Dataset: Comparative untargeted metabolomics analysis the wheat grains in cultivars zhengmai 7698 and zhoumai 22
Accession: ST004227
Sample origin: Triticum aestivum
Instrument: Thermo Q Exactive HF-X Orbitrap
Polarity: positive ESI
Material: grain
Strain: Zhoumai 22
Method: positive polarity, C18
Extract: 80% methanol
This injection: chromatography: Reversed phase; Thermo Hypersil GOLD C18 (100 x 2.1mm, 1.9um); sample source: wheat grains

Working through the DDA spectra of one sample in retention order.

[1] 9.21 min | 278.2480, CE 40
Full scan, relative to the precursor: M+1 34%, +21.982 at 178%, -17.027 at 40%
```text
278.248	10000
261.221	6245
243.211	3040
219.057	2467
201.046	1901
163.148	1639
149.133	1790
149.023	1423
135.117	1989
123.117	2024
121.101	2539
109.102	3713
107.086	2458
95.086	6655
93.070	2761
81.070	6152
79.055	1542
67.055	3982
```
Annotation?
Composition C18H32NO+; not identified further. Confidence 0.96.

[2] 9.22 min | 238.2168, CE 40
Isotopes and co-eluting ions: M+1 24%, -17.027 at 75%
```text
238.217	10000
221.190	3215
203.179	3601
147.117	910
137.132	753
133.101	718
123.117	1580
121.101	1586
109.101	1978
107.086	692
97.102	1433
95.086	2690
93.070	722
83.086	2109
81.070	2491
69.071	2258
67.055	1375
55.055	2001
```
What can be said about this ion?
Composition C15H28NO+; not identified further. Confidence 0.97.

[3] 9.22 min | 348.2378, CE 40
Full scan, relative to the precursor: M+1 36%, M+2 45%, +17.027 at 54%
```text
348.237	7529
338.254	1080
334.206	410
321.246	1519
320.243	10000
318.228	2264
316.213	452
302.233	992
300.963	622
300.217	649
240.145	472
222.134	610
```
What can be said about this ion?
Precursor ion composition C17H34NO6+; no structure assigned.

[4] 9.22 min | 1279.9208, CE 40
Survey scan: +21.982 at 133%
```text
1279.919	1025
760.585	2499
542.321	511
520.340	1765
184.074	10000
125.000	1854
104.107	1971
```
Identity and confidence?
No confident match or formula.

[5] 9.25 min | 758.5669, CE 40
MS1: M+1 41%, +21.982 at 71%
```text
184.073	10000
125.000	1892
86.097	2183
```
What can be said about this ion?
Lipid: PC 34:2 (C42H80NO8P, [M+H]+).

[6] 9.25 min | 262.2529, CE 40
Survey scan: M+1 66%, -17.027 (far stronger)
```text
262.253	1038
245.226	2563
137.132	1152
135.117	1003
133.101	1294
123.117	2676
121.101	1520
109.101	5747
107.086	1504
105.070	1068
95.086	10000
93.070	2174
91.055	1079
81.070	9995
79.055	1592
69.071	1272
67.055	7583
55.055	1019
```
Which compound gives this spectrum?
No confident match or formula.

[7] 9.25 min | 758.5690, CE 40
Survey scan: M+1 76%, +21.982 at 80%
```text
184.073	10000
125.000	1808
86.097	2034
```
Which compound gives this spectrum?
phosphatidylcholine; PC 34:2; C42H80NO8P; [M+H]+. Sum composition; the individual chains are not resolved.

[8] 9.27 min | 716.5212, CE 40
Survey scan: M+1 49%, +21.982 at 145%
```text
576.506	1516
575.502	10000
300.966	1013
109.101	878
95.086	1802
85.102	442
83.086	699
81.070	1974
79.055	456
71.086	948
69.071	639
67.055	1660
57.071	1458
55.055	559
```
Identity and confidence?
Level 3: PE 34:2 | C39H74NO8P | [M+H]+. Only the total of carbons and double bonds is known.

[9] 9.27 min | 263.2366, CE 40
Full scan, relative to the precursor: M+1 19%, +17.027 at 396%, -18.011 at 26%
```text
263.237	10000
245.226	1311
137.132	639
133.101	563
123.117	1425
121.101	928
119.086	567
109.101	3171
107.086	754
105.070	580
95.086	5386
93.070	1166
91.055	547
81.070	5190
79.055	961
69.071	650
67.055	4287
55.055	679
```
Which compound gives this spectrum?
Composition C18H31O+; not identified further. Confidence 1.00.

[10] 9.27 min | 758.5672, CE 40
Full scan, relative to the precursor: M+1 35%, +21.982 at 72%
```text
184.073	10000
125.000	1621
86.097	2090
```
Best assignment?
Level 3: PC 34:2 | C42H80NO8P | [M+H]+.

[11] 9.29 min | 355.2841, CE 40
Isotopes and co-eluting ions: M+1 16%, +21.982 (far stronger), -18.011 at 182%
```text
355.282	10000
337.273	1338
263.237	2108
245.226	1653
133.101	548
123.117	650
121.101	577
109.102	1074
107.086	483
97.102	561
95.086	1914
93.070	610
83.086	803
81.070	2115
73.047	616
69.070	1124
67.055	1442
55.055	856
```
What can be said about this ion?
Tentative: MG 18:2 (C21H38O4, [M+H]+).

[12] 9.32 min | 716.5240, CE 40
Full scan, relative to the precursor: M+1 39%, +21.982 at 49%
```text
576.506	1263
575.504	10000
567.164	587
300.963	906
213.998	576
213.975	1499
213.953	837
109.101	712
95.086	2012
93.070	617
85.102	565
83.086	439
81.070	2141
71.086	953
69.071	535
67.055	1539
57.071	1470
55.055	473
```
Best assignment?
C39H75NO8P+; most likely C39H74NO8P as [M+H]+. No structure assigned. Confidence 0.92.

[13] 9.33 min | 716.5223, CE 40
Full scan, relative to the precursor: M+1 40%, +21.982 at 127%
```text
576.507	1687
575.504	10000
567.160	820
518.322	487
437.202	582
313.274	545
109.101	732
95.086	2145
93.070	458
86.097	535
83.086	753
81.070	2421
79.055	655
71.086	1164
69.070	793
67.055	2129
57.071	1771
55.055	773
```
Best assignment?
Composition C39H75NO8P+; not identified further. Confidence 1.00.

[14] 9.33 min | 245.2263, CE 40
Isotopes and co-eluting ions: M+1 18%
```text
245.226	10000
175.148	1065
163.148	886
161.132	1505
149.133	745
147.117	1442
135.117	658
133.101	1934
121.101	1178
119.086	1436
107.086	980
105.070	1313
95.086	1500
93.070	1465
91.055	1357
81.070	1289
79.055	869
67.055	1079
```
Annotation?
Composition C18H29+; not identified further. Confidence 1.00.

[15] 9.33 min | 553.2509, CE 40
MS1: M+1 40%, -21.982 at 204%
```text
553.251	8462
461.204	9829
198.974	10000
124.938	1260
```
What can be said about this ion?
No confident match or formula.

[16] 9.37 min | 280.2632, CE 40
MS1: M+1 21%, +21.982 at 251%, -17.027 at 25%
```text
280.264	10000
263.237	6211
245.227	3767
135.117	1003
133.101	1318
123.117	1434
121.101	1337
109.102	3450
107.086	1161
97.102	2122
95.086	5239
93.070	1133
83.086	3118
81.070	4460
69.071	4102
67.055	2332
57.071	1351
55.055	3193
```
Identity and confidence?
Composition C18H34NO+; not identified further. Confidence 1.00.

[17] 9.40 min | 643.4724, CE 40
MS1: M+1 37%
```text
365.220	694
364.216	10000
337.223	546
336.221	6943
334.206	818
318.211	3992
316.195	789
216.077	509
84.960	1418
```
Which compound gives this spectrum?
Unknown.

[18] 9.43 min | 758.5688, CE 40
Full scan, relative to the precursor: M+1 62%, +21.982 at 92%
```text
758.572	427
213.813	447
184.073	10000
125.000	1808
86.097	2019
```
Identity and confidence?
PC 34:2, C42H80NO8P, [M+H]+; phosphatidylcholine by its class-specific fragments. Sum composition; the individual chains are not resolved.

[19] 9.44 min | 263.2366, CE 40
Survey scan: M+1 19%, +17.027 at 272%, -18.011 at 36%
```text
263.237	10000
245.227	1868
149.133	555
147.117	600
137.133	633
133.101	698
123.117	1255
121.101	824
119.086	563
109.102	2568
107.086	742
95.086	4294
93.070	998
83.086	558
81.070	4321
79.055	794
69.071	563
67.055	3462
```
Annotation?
Composition C18H31O+; not identified further. Confidence 1.00.

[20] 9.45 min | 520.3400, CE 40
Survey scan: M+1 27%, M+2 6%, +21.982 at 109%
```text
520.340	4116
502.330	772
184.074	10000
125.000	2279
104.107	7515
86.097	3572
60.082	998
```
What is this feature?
lysophosphatidylcholine; LPC 18:2; C26H50NO7P; [M+H]+. The chain is known only by its carbons and double bonds.

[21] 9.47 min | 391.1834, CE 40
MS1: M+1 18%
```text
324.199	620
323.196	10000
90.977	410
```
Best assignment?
Unassigned.

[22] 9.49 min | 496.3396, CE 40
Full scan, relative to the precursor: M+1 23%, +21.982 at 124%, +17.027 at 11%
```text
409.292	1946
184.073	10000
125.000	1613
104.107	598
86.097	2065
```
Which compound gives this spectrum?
Level 3: LPC 16:0 | C24H50NO7P | [M+H]+. Branching and the place of the chain on the backbone are not determined.

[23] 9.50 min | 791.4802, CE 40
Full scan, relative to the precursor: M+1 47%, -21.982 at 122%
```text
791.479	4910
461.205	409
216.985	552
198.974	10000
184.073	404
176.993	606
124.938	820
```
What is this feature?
Unknown.

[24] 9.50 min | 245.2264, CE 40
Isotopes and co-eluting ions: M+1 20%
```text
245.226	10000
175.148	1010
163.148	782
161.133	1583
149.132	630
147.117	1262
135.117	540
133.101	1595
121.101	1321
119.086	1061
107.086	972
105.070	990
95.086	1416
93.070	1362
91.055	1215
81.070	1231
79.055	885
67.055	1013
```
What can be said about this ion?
Composition C18H29+; not identified further. Confidence 1.00.

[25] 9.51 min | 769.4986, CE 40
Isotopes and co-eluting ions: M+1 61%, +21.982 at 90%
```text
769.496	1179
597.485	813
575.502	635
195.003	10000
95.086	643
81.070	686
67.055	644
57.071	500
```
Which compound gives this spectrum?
C40H75NaO10P+; most likely C40H75O10P as [M+Na]+. No structure assigned. Confidence 0.97.

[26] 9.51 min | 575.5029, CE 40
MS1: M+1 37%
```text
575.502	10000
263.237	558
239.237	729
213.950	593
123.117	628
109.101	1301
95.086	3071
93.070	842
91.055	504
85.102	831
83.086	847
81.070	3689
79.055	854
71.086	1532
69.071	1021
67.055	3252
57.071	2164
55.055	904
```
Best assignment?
Precursor ion composition C37H67O4+; no structure assigned.

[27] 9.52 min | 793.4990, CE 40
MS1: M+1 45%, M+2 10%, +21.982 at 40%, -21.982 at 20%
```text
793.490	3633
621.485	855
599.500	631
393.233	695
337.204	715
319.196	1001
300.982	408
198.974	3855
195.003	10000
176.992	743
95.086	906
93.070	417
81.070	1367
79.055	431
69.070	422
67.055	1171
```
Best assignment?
C42H75NaO10P+; most likely C42H75O10P as [M+Na]+. No structure assigned. Confidence 0.90.

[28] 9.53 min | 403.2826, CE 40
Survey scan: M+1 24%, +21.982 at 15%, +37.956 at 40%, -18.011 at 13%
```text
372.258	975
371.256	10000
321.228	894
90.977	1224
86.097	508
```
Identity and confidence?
No annotation.

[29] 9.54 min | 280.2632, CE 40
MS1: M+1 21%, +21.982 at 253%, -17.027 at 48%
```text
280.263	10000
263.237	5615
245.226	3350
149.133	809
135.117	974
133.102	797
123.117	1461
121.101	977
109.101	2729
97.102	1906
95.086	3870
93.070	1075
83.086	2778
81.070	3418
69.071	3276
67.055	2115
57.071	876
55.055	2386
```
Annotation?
Composition C18H34NO+; not identified further. Confidence 1.00.
